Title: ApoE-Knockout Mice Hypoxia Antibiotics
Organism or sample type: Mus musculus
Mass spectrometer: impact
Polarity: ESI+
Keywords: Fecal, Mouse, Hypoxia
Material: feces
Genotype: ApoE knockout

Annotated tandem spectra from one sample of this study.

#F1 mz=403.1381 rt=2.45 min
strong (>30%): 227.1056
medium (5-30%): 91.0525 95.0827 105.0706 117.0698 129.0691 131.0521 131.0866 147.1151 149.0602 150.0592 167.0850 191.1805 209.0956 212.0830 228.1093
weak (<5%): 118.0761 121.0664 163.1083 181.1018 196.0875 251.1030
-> Likely formula C21H22O8 ([M+H]+, ion C21H23O8+). Estimated probability 0.93.
Ranked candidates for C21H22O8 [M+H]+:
  COc1cc(C=Cc2ccccc2)cc(OC2OC(C(=O)O)C(O)C(O)C2O)c1 (in silico) (0.15)
  other (0.85)

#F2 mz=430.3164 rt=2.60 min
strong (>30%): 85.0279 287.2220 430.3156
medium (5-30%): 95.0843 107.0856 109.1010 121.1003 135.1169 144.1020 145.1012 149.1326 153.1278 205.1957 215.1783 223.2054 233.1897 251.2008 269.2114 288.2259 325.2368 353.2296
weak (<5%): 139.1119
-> Fragments are those of a acylcarnitine. Mass fits CAR 16:1;O2, C23H43NO6, as [M+H]+. The places of the oxygens and of any double bond are not determined.

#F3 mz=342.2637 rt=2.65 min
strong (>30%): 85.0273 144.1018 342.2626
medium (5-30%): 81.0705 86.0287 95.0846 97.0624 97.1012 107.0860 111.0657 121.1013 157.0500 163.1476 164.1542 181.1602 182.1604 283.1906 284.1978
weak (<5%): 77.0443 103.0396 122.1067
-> [M+H]+ of CAR 12:1, C19H35NO4 (rule-based lipid annotation). The chain is known only by its carbons and double bonds.

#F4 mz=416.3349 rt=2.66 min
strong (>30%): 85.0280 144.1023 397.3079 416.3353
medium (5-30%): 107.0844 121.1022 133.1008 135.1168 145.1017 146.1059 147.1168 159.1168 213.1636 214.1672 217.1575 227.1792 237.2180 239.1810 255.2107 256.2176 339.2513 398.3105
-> Fragment formulas: 339.2513 C20H35O4+, 213.1636 C16H21+, 159.1168 C12H15+, 145.1017 C11H13+, 144.1023 C7H14NO2+, 85.0280 C4H5O2+. CAR 16:0;O, C23H45NO5, [M+H]+; acylcarnitine by its class-specific fragments. Only the carbons, unsaturation and extra oxygens of the chain are known.

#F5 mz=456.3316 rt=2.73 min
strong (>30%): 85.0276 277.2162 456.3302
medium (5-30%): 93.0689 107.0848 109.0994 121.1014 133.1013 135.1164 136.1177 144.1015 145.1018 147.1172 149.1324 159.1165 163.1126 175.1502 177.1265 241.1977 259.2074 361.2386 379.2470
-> acylcarnitine; CAR 18:2;O2; C25H45NO6; [M+H]+.

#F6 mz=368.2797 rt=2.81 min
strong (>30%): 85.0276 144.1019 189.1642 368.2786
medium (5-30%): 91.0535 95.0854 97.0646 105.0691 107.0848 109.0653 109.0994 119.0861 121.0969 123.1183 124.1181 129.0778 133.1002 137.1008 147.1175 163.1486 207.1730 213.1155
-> Level 3: CAR 14:2 | C21H37NO4 | [M+H]+. Double-bond position and branching are not determined.

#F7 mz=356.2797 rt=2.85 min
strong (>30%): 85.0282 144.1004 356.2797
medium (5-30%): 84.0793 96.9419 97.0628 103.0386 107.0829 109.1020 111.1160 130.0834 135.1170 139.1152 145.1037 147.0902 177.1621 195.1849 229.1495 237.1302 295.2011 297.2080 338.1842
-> Assigned ions: 103.0386 C4H7O3+, 85.0282 C4H5O2+. Fragments are those of a acylcarnitine. Mass fits CAR 13:1, C20H37NO4, as [M+H]+. Double-bond position and branching are not determined.

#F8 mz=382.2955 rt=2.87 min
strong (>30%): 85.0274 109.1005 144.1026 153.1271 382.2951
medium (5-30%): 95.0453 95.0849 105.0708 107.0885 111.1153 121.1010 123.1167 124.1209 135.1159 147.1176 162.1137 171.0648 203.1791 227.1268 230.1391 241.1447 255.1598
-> Level 3: CAR 15:2 | C22H39NO4 | [M+H]+. The chain is known only by its carbons and double bonds.

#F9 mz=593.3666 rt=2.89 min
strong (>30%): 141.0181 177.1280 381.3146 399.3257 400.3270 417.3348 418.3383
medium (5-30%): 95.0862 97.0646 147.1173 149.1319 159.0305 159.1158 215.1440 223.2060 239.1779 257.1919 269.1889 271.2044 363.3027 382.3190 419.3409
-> Assigned ions: 417.3348 C27H45O3+, 399.3257 C27H43O2+, 381.3146 C27H41O+, 177.1280 C12H17O+, 141.0181 C6H5O4+, 97.0646 C6H9O+. Likely formula C33H52O9 ([M+H]+, ion C33H53O9+). Estimated probability 0.97.

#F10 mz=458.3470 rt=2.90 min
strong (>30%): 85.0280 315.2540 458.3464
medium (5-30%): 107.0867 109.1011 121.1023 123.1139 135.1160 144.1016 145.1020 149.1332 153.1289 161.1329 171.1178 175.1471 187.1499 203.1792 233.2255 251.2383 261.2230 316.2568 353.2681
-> CAR 18:1;O2, C25H47NO6, [M+H]+; acylcarnitine by its class-specific fragments. The places of the oxygens and of any double bond are not determined.

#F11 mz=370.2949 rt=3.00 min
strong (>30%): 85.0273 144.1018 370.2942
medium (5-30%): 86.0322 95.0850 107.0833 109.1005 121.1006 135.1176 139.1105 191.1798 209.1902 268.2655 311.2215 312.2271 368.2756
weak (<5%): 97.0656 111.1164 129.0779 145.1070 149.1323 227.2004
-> Assigned ions: 311.2215 C18H31O4+, 144.1018 C7H14NO2+, 85.0273 C4H5O2+. CAR 14:1, C21H39NO4, [M+H]+; acylcarnitine by its class-specific fragments.

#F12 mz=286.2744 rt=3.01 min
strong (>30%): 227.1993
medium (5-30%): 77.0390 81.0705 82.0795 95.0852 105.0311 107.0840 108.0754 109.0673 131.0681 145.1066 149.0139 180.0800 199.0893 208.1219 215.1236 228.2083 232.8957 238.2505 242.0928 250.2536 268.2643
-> Composition C17H36NO2+; not identified further. Estimated probability 0.98.

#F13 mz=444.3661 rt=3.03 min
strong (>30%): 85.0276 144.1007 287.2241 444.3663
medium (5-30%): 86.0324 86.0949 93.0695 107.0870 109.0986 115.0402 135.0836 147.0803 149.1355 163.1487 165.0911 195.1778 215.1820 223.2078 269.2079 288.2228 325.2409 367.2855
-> Fragments: 144.1007 C7H14NO2+, 85.0276 C4H5O2+. acylcarnitine; CAR 18:0;O; C25H49NO5; [M+H]+. The places of the oxygens and of any double bond are not determined.

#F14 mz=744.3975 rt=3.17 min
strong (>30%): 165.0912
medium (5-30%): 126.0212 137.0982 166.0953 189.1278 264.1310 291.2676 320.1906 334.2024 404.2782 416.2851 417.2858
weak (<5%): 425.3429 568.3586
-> Composition C37H62NO12S+; not identified further. Estimated probability 0.90.

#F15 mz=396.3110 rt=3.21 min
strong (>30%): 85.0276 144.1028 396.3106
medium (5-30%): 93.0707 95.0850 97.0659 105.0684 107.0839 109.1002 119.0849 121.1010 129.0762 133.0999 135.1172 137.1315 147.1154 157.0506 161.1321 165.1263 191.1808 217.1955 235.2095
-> Lipid: CAR 16:2 (C23H41NO4, [M+H]+).

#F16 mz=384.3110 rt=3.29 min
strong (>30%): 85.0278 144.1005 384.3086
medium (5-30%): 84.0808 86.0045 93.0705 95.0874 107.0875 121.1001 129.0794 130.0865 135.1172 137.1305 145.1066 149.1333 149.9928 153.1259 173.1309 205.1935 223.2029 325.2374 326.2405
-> [M+H]+ of CAR 15:1, C22H41NO4 (rule-based lipid annotation). The chain is known only by its carbons and double bonds.

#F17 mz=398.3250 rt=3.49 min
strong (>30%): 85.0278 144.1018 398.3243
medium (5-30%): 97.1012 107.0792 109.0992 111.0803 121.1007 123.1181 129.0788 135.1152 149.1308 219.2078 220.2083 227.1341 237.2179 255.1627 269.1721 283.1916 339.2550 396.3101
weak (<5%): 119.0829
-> Fragment formulas: 144.1018 C7H14NO2+, 121.1007 C9H13+, 97.1012 C7H13+, 85.0278 C4H5O2+. [M+H]+ of CAR 16:1, C23H43NO4 (rule-based lipid annotation).

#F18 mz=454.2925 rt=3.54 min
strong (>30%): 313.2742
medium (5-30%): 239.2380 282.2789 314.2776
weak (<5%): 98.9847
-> Level 3: LPE 16:0 | C21H44NO7P | [M+H]+. The spectrum gives chain length, not branching or attachment site.

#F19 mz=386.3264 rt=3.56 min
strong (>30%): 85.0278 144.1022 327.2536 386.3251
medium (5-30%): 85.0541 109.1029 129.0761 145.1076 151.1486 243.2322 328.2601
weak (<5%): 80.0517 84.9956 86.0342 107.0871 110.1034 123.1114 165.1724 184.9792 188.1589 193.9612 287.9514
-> acylcarnitine; CAR 15:0; C22H43NO4; [M+H]+. Branching and the place of the chain on the backbone are not determined.

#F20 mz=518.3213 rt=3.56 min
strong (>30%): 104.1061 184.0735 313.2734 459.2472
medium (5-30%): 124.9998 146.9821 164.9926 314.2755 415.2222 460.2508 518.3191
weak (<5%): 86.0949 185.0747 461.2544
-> C24H50NO7P, [M+Na]+: LPC 16:0 or an isomer (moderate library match). The spectrum gives chain length, not branching or attachment site.

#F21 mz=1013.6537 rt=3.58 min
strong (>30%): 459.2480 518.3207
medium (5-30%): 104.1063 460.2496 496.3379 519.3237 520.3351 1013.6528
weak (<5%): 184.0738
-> Composition C48H100N2NaO14P2+; not identified further. Class: Glycerophospholipids. Estimated probability 0.99.

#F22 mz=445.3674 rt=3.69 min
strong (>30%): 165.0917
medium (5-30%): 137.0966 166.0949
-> Fragments: 165.0917 C10H13O2+, 137.0966 C9H13O+. Likely formula C29H48O3 ([M+H]+, ion C29H49O3+). Class: Prenol lipids. Estimated probability 0.92.
Ranked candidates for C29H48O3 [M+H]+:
  Cc1c(C)c2c(c(C)c1O)CCC(C)(CCCC(C)CCCC(C)CCCC(C)C=O)O2 (in silico) (0.09)
  Cc1c(C)c2c(c(C)c1O)CCC(C)(CCCC(C)CCCC(C)CCCC1(C)CO1)O2 (in silico) (0.04)
  Cc1c(C)c2c(c(C)c1O)CC(=O)C(C)(CCCC(C)CCCC(C)CCCC(C)C)O2 (0.03)
  other (0.84)

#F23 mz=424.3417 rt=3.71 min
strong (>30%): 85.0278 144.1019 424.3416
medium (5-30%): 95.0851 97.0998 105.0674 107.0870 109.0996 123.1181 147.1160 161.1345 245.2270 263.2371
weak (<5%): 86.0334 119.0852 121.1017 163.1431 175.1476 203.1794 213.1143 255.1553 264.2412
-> [M]+ of CAR 18:2, C25H46NO4. Estimated probability 0.91.

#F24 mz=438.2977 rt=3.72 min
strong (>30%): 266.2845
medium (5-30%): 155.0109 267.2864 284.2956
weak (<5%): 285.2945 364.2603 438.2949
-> Tentative: LPE O-16:1 (C21H44NO6P, [M+H]+). The chain is known only by its carbons and double bonds.

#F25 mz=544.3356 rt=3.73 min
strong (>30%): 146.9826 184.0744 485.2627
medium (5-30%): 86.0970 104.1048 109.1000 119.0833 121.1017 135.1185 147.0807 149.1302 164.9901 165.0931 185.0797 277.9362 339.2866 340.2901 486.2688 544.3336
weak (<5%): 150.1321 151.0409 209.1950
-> Fragments: 485.2627 C23H43NaO7P+, 339.2866 C19H40NaO3+, 184.0744 C12H10NO+. Composition C26H52NNaO7P+; not identified further. Estimated probability 0.95.
